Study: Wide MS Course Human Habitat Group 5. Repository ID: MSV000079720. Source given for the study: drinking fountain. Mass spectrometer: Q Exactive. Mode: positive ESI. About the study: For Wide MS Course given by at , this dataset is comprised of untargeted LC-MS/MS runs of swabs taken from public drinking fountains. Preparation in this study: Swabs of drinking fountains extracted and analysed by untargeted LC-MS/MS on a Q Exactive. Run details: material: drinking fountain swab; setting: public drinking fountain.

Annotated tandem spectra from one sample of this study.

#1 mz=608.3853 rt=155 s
87.0445 158 C4H7O2+
89.0602 999 C4H9O2+
90.0634 48
103.0392 28
131.0702 53
133.0859 702
134.0894 53
151.0391 32
175.0967 30
177.1120 208 C8H17O4+
181.0492 45
221.1380 35 C10H21O5+
267.1566 29
591.3586 67
Result: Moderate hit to HO-PEG13-OH, OCCOCCOCCOCCOCCOCCOCCOCCOCCOCCOCCOCCOCCO; C26H54O14 as [M+NH4]+. The formula is firmer than the structure.

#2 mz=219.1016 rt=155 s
129.0699 110 C10H9+ (C3H6O3 lost)
131.0855 196 C10H11+ (C3H4O3 lost)
141.0697 115 C11H9+ (C2H6O3 lost)
157.0646 129 C11H9O+ (C2H6O2 lost)
159.0803 236 C11H11O+ (C2H4O2 lost)
169.0645 86 C12H9O+ (CH6O2 lost)
174.0674 344 C11H10O2+•
175.0748 137 C11H11O2+ (C2H4O lost)
177.0908 278 C11H13O2+ (C2H2O lost)
186.0674 83 C12H10O2+•
189.0908 819 C12H13O2+ (CH2O lost)
190.0941 134
201.0908 316 C13H13O2+ (H2O lost)
219.1012 999 precursor
Result: Composition C13H15O3+; not identified further. May be an in-source fragment.

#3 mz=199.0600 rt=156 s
95.0495 208 C6H7O+
123.0441 173 C7H7O2+ (C2H4O3 lost)
125.0232 27 C6H5O3+ (C3H6O2 lost)
137.0959 21
140.0466 999 C7H8O3+•
141.0499 92
155.0700 259 C8H11O3+ (CO2 lost)
156.0735 28
167.0336 22 C8H7O4+ (CH4O lost)
181.0492 58 C9H9O4+ (H2O lost)
199.0597 28 precursor
Result: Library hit: Syringic acid; C9H10O5; [M+H]+; O=C(O)c1cc(OC)c(O)c(OC)c1. Compound class: Benzene and substituted derivatives.

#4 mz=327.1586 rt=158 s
103.0545 49 C8H7+
121.0648 61 C8H9O+
131.0491 138 C9H7O+
133.0647 388 C9H9O+
135.0803 93 C9H11O+
137.0596 999 C8H9O2+
138.0628 94
145.0646 77 C10H9O+
151.0751 150 C9H11O2+
163.0751 719 C10H11O2+
164.0784 98
263.1061 53 C18H15O2+ (C2H8O2 lost)
295.1323 136 C19H19O3+ (CH4O lost)
327.1584 114 precursor
Result: Composition C20H23O4+; not identified further.

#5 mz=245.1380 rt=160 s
83.0860 210 C6H11+
97.1015 801 C7H13+
107.0857 209 C8H11+
125.0961 999 C8H13O+
126.0994 101
130.1226 103
135.0803 95 C9H11O+
171.1013 195 C9H15O3+ (C3H6O2 lost)
189.1119 876 C9H17O4+ (C3H4O lost)
190.1153 114
198.1850 731
199.1884 205
227.1273 355 C12H19O4+ (H2O lost)
245.1379 811 precursor
Result: Composition C12H21O5+; not identified further.

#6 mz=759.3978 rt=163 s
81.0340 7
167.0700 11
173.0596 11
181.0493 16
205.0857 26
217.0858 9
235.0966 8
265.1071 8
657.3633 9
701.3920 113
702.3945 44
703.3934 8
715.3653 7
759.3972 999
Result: Unknown.

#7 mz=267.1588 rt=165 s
99.0444 149 C5H7O2+
101.0600 116 C5H9O2+
123.0805 132 C8H11O+
125.0597 254 C7H9O2+
149.0960 140 C10H13O+
167.1065 158 C10H15O2+
189.1272 108 C13H17O+ (C2H6O3 lost)
191.1064 182 C12H15O2+ (C3H8O2 lost)
207.1377 104 C13H19O2+ (C2H4O2 lost)
209.1170 999 C12H17O3+ (C3H6O lost)
210.1203 159
231.1376 131 C15H19O2+ (2 H2O lost)
249.1481 308 C15H21O3+ (H2O lost)
267.1583 330 precursor
Result: Composition C15H23O4+; not identified further.

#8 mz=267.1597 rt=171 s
99.0443 407 C5H7O2+
123.0805 260 C8H11O+
125.0597 431 C7H9O2+
125.0960 229 C8H13O+
145.1010 204 C11H13+
149.0959 222 C10H13O+
167.1064 211 C10H15O2+
189.1270 245 C13H17O+ (C2H6O3 lost)
191.1063 352 C12H15O2+ (C3H8O2 lost)
207.1377 215 C13H19O2+ (C2H4O2 lost)
209.1169 999 C12H17O3+ (C3H6O lost)
231.1375 281 C15H19O2+ (2 H2O lost)
249.1480 603 C15H21O3+ (H2O lost)
267.1577 395 precursor
Result: Composition C15H23O4+; not identified further.
Chance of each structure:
  CC1=COC2OC3(C)CCC4C(C)CCC1C24OO3 as [M+H]+, p=0.18
  Dihydroartemisinin, CC1CCC2C(C)C(O)OC3OC4(C)CCC1C32OO4 as [M+H-H2O]+, p=0.03
  not listed, p=0.79

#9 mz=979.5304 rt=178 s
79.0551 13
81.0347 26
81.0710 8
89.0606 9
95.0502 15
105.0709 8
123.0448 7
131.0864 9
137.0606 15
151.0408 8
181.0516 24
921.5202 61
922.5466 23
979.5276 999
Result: Unknown.

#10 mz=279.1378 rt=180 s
87.0445 130 C4H7O2+
107.0494 111 C7H7O+
109.0651 78 C7H9O+
131.0491 105 C9H7O+
199.0751 158 C13H11O2+ (C6H8 lost)
211.0751 350 C14H11O2+ (C5H8 lost)
223.0751 239 C15H11O2+ (C4H8 lost)
225.0907 435 C15H13O2+ (C4H6 lost)
226.0939 92
237.0906 407 C16H13O2+ (C3H6 lost)
238.0950 110
251.1063 127 C17H15O2+ (C2H4 lost)
261.1271 171 C19H17O+ (H2O lost)
279.1373 999 precursor
Result: Composition C19H19O2+; not identified further.

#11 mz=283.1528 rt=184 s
89.0602 179 C4H9O2+
95.0859 194 C7H11+
99.0444 761 C5H7O2+
101.0600 396 C5H9O2+
109.0650 253 C7H9O+
137.0960 268 C9H13O+
163.1116 252 C11H15O+
183.1014 258 C10H15O3+
205.1220 458 C13H17O2+ (C2H6O3 lost)
223.1326 715 C13H19O3+ (C2H4O2 lost)
247.1324 584 C15H19O3+ (2 H2O lost)
253.1055 287
265.1429 999 C15H21O4+ (H2O lost)
266.1500 188 C15H22O4+•
Result: Composition C15H23O5+; not identified further.

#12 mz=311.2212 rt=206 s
105.0701 326 C8H9+
107.0858 666 C8H11+
109.1013 326 C8H13+
123.0805 356 C8H11O+
125.0961 999 C8H13O+
127.1117 565 C8H15O+
151.0388 467 C8H7O3+
155.1064 418 C9H15O2+
175.1479 401 C13H19+
189.1270 336
193.1585 689 C13H21O+
211.1689 589 C13H23O2+
275.2000 298 C18H27O2+ (2 H2O lost)
293.2099 326 C18H29O3+ (H2O lost)
Result: Composition C18H31O4+; not identified further.

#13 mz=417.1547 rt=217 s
99.0444 205 C5H7O2+
131.0491 70 C9H7O+
163.0753 66 C10H11O2+
167.0701 999 C9H11O3+
168.0734 108
173.0595 210 C11H9O2+
181.0493 535 C9H9O4+
182.0526 68
191.0700 351 C11H11O3+
205.0857 70 C12H13O3+
233.0803 95 C13H13O4+
330.1090 63
387.1431 112 C21H23O7+ (CH2O lost)
417.1530 220 precursor
Result: Composition C22H25O8+; not identified further.

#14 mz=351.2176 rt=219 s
87.0445 125 C4H7O2+
93.0703 83 C7H9+
99.0444 179 C5H7O2+
101.0600 999 C5H9O2+
107.0858 105 C8H11+
109.0650 94 C7H9O+
123.0805 92 C8H11O+
125.0961 113 C8H13O+
159.1166 113 C12H15+
183.1015 120 C10H15O3+
209.1166 93 C12H17O3+
293.1740 110 C17H25O4+ (C3H6O lost)
333.2054 130 C20H29O4+ (H2O lost)
351.2143 315 precursor
Result: Composition C20H31O5+; not identified further.

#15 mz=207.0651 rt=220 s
91.0546 135 C7H7+
93.0338 84 C6H5O+
106.0415 157 C7H6O+•
119.0492 201 C8H7O+ (C3H4O3 lost)
121.0648 265 C8H9O+ (C3H2O3 lost)
147.0439 241 C9H7O2+ (C2H4O2 lost)
149.0595 378 C9H9O2+ (C2H2O2 lost)
151.0751 161 C9H11O2+ (C2O2 lost)
164.0465 256 C9H8O3+•
177.0543 167 C10H9O3+ (CH2O lost)
179.0700 331 C10H11O3+ (CO lost)
181.0857 73
192.0414 117 C10H8O4+•
207.0649 999 precursor
Result: Composition C11H11O4+; not identified further.

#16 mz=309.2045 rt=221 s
93.0702 261 C7H9+
99.0444 999 C5H7O2+
107.0857 359 C8H11+
109.0649 380 C7H9O+
123.0804 362 C8H11O+
125.0961 341 C8H13O+
127.1117 423 C8H15O+
159.1166 352 C12H15+
163.1114 337 C11H15O+
205.1220 996 C13H17O2+
223.1324 767 C13H19O3+ (C5H10O lost)
273.1844 298 C18H25O2+ (2 H2O lost)
291.1946 799 C18H27O3+ (H2O lost)
309.2088 471 precursor
Result: Composition C18H29O4+; not identified further.

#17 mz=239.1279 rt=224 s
95.0495 25
105.0337 999 C7H5O+
106.0370 92
163.0750 955 C10H11O2+ (C3H8O2 lost)
164.0784 131
Result: Likely formula C13H18O4 ([M+H]+, ion C13H19O4+). Class: Benzene and substituted derivatives.

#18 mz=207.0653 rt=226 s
91.0546 111 C7H7+
93.0338 62 C6H5O+
106.0415 111 C7H6O+•
119.0492 200 C8H7O+ (C3H4O3 lost)
121.0648 185 C8H9O+ (C3H2O3 lost)
136.0517 68 C8H8O2+•
147.0438 227 C9H7O2+ (C2H4O2 lost)
149.0595 283 C9H9O2+ (C2H2O2 lost)
151.0751 153 C9H11O2+ (C2O2 lost)
164.0465 254 C9H8O3+•
177.0543 135 C10H9O3+ (CH2O lost)
179.0699 310 C10H11O3+ (CO lost)
192.0412 116 C10H8O4+•
207.0648 999 precursor
Result: Composition C11H11O4+; not identified further.
Chance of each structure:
  4-(hydroxymethyl)-5,7-dimethoxy-3H-2-benzofuran-1-one, COc1cc(OC)c2c(c1CO)COC2=O as [M+H-H2O]+, p=0.07
  5,7-dimethoxy-1-benzofuran-2-carbaldehyde, COc1cc(OC)c2oc(C=O)cc2c1 as [M+H]+, p=0.04
  not listed, p=0.89

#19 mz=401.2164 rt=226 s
83.0860 999 C6H11+
97.1015 613 C7H13+
107.0857 184 C8H11+
111.0806 488 C7H11O+
125.0961 777 C8H13O+
157.0857 236 C8H13O3+
167.0700 111 C9H11O3+
171.1012 125 C9H15O3+
175.0963 598 C8H15O4+
189.1118 520 C9H17O4+
213.1117 278 C11H17O4+
227.1272 331 C12H19O4+
383.2046 108 C20H31O7+ (H2O lost)
401.2151 639 precursor
Result: Ion formula probably C20H33O8+.

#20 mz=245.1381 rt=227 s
81.0704 114 C6H9+
83.0860 234 C6H11+
97.1015 773 C7H13+
107.0857 261 C8H11+
124.0869 108
125.0961 999 C8H13O+
126.0994 91
135.0803 114 C9H11O+
171.1013 164 C9H15O3+ (C3H6O2 lost)
189.1119 880 C9H17O4+ (C3H4O lost)
190.1155 100
226.1798 284
227.1272 116 C12H19O4+ (H2O lost)
245.1376 822 precursor
Result: Ion formula probably C12H21O5+.

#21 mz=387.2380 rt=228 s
79.0547 212 C6H7+
81.0704 111 C6H9+
83.0860 252 C6H11+
97.1015 865 C7H13+
107.0857 295 C8H11+
125.0961 999 C8H13O+
126.0994 99
143.1065 124 C8H15O2+
171.1013 135 C9H15O3+
189.1118 645 C9H17O4+
199.1324 99 C11H19O3+
227.1273 142 C12H19O4+
284.2576 171
387.2368 556 precursor
Result: Composition C20H35O7+; not identified further.

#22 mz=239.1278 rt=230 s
95.0495 23
105.0337 999 C7H5O+
106.0370 88
117.0911 50 C6H13O2+
123.0441 29
163.0751 982 C10H11O2+ (C3H8O2 lost)
164.0785 135
Result: Likely formula C13H18O4 ([M+H]+, ion C13H19O4+). Class: Benzene and substituted derivatives.

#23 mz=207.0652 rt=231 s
91.0546 113 C7H7+
93.0338 59 C6H5O+
106.0415 107 C7H6O+•
119.0492 197 C8H7O+ (C3H4O3 lost)
121.0648 185 C8H9O+ (C3H2O3 lost)
136.0517 77 C8H8O2+•
147.0439 220 C9H7O2+ (C2H4O2 lost)
149.0595 265 C9H9O2+ (C2H2O2 lost)
151.0751 158 C9H11O2+ (C2O2 lost)
164.0465 258 C9H8O3+•
177.0544 129 C10H9O3+ (CH2O lost)
179.0700 329 C10H11O3+ (CO lost)
192.0413 112 C10H8O4+•
207.0649 999 precursor
Result: Composition C11H11O4+; not identified further.
Chance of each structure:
  4-(hydroxymethyl)-5,7-dimethoxy-3H-2-benzofuran-1-one, COc1cc(OC)c2c(c1CO)COC2=O as [M+H-H2O]+, p=0.07
  5,7-dimethoxy-1-benzofuran-2-carbaldehyde, COc1cc(OC)c2oc(C=O)cc2c1 as [M+H]+, p=0.04
  not listed, p=0.89

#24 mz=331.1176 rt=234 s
95.0859 52 C7H11+
137.0596 374 C8H9O2+
149.0595 55 C9H9O2+
159.1164 60 C12H15+
167.0701 370 C9H11O3+
181.0669 49
183.0802 83 C13H11O+
211.0752 111 C14H11O2+
238.0620 50 C15H10O3+•
243.1010 66 C15H15O3+ (C3H4O3 lost)
256.0719 56 C15H12O4+•
271.0956 94 C16H15O4+ (C2H4O2 lost)
288.0986 115 C16H16O5+•
331.1169 999 precursor
Result: Likely formula C18H18O6 ([M+H]+, ion C18H19O6+).

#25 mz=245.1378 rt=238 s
81.0703 92 C6H9+
83.0860 226 C6H11+
97.1015 814 C7H13+
98.1048 74
107.0857 209 C8H11+
125.0960 999 C8H13O+
126.0994 103
135.0803 108 C9H11O+
153.0907 87 C9H13O2+ (C3H8O3 lost)
171.1013 194 C9H15O3+ (C3H6O2 lost)
189.1118 934 C9H17O4+ (C3H4O lost)
190.1151 115
227.1273 111
245.1376 818 precursor
Result: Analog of Diethyl 2-methyl-3-oxosuccinate (CCOC(=O)C(=O)C(C)C(=O)OCC); mass difference +42.0470, +C3H6. 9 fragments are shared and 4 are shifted. Ion C12H21O5+, neutral C12H20O5. The link is tentative.

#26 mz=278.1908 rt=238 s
84.0812 74 C5H10N+
91.0546 303 C7H7+
105.0701 264 C8H9+
107.0857 43 C8H11+
109.0650 41
117.0700 242 C9H9+
155.0853 65 C12H11+
191.0852 121 C15H11+ (C5H13N lost)
205.1011 61 C16H13+ (C4H11N lost)
208.0965 70
218.1083 61 C17H14+•
233.1321 415 C18H17+ (C2H7N lost)
234.1353 91
278.1898 999 precursor
Result: Composition C20H24N+; not identified further. Class: Dibenzocycloheptenes.

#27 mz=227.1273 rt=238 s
81.0704 95 C6H9+
83.0860 95 C6H11+
93.0702 93 C7H9+
95.0859 69 C7H11+
97.1015 288 C7H13+
107.0857 152 C8H11+
109.1014 276 C8H13+
123.0805 102 C8H11O+
125.0961 446 C8H13O+
151.1115 95 C10H15O+ (C2H4O3 lost)
167.0700 109 C9H11O3+ (C3H8O lost)
189.1118 240 C9H17O4+ (C3H2 lost)
209.1532 91
227.1272 999 precursor
Result: Composition C12H19O4+; not identified further. May be an in-source fragment.

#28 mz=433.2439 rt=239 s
83.0860 137 C6H11+
97.1015 542 C7H13+
107.0857 169 C8H11+
125.0961 809 C8H13O+
171.1013 168 C9H15O3+
189.1118 859 C9H17O4+
190.1151 98
227.1273 999 C12H19O4+
228.1308 155
245.1379 974 C12H21O5+
246.1412 151
397.2213 164 C21H33O7+ (2 H2O lost)
415.2318 326 C21H35O8+ (H2O lost)
416.2354 109
Result: Ion formula probably C21H37O9+.

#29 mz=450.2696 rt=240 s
83.0860 73 C6H11+
97.1015 290 C7H13+
107.0857 87 C8H11+
125.0961 515 C8H13O+
171.1013 150 C9H15O3+
189.1118 605 C9H17O4+
190.1151 70
227.1274 879 C12H19O4+
228.1308 129
245.1379 999 C12H21O5+
246.1412 155
397.2214 174 C21H33O7+ (2 H2O + NH3 lost)
415.2318 427 C21H35O8+ (H2O + NH3 lost)
416.2353 126
Result: Ion formula probably C21H40NO9+.

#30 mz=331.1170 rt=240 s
81.0703 100 C6H9+
95.0859 80 C7H11+
99.0443 71 C5H7O2+
137.0596 347 C8H9O2+
149.0594 65 C9H9O2+
159.1165 87 C12H15+
167.0701 337 C9H11O3+
183.0803 86 C13H11O+
211.0750 122 C14H11O2+
227.2194 108
271.0957 72 C16H15O4+ (C2H4O2 lost)
288.0985 128 C16H16O5+•
313.2153 71
331.1168 999 precursor
Result: Likely formula C18H18O6 ([M+H]+, ion C18H19O6+).

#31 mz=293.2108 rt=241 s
81.0704 615 C6H9+
93.0702 878 C7H9+
95.0858 934 C7H11+
99.0443 999 C5H7O2+
99.0807 691 C6H11O+
107.0857 906 C8H11+
109.0650 621 C7H9O+
119.0855 611 C9H11+
121.1012 610 C9H13+
123.0804 848 C8H11O+
125.0960 636 C8H13O+
133.1010 600
147.1166 688 C11H15+
149.0958 737 C10H13O+
Result: Composition C18H29O3+; not identified further.

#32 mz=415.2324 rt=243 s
83.0860 221 C6H11+
97.1015 825 C7H13+
107.0857 220 C8H11+
125.0961 999 C8H13O+
126.0994 94
135.0803 97 C9H11O+
153.0908 83 C9H13O2+
171.1012 145 C9H15O3+
189.1118 733 C9H17O4+
190.1151 82
227.1273 466 C12H19O4+
314.2679 92
397.2214 93 C21H33O7+ (H2O lost)
415.2308 530 precursor
Result: Composition C21H35O8+; not identified further.

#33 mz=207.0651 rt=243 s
91.0546 119 C7H7+
93.0702 64 C7H9+
106.0415 94 C7H6O+•
119.0492 208 C8H7O+ (C3H4O3 lost)
121.0648 160 C8H9O+ (C3H2O3 lost)
136.0518 72 C8H8O2+•
147.0439 231 C9H7O2+ (C2H4O2 lost)
149.0596 250 C9H9O2+ (C2H2O2 lost)
151.0751 163 C9H11O2+ (C2O2 lost)
164.0465 261 C9H8O3+•
177.0544 115 C10H9O3+ (CH2O lost)
179.0700 331 C10H11O3+ (CO lost)
192.0414 113 C10H8O4+•
207.0649 999 precursor
Result: Composition C11H11O4+; not identified further.
Chance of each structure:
  4-(hydroxymethyl)-5,7-dimethoxy-3H-2-benzofuran-1-one, COc1cc(OC)c2c(c1CO)COC2=O as [M+H-H2O]+, p=0.07
  5,7-dimethoxy-1-benzofuran-2-carbaldehyde, COc1cc(OC)c2oc(C=O)cc2c1 as [M+H]+, p=0.04
  not listed, p=0.89
